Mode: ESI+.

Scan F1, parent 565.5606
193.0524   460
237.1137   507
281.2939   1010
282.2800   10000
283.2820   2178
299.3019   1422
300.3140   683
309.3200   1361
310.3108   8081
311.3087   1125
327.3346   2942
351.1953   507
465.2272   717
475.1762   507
C36H73N2O2+; most likely C36H72N2O2 as [M+H]+. No structure assigned. Confidence 0.95. tR 12.3 min.
Possible structures for C36H72N2O2 [M+H]+ (probability): N-[2-(hexadecanoylamino)ethyl]octadecanamide, CCCCCCCCCCCCCCCCCC(=O)NCCNC(=O)CCCCCCCCCCCCCCC 0.55; something else 0.45
Annotated peaks: m/z 281.2939 C18H37N2+; m/z 282.2800 C18H36NO+; m/z 310.3108 C20H40NO+; m/z 311.3087 C19H39N2O+; m/z 327.3346 C20H43N2O+

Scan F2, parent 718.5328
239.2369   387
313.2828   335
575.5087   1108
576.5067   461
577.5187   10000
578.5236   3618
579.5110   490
C39H77NO8P+; most likely C39H76NO8P as [M+H]+. No structure assigned. Class: Glycerophospholipids. Confidence 0.94. tR 11.8 min.
Annotated peaks: m/z 575.5087 C37H67O4+; m/z 576.5067 C33H71NO4P+; m/z 577.5187 C37H69O4+; m/z 579.5110 C33H72O5P+

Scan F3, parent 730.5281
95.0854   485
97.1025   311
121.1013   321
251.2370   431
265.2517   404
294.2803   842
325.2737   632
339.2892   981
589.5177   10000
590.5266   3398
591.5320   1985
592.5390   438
Composition C40H77NO8P+; not identified further. Confidence 0.99. tR 19.7 min.
Annotated peaks: m/z 95.0854 C7H11+; m/z 251.2370 C17H31O+; m/z 265.2517 C18H33O+; m/z 294.2803 C19H36NO+; m/z 325.2737 C20H37O3+; m/z 339.2892 C21H39O3+; m/z 589.5177 C38H69O4+; m/z 590.5266 C34H73NO4P+

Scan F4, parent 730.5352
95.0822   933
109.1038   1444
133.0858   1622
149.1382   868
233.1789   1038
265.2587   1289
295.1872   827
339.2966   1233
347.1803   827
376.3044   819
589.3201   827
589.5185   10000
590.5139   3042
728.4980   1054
Lipid: PE 35:2 (C40H76NO8P, [M+H]+). Sum composition; the individual chains are not resolved. tR 12.8 min.
Annotated peaks: m/z 295.1872 C17H27O4+; m/z 589.5185 C38H69O4+; m/z 590.5139 C37H68NO4+

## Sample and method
Species named by the depositors: Colostethus panamansis
MS platform: maXis
Study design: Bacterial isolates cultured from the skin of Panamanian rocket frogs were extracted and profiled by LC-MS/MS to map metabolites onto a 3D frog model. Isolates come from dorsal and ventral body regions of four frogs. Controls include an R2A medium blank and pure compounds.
Setting: ventral skin
Medium: R2A broth
Extract: ethyl acetate
Title: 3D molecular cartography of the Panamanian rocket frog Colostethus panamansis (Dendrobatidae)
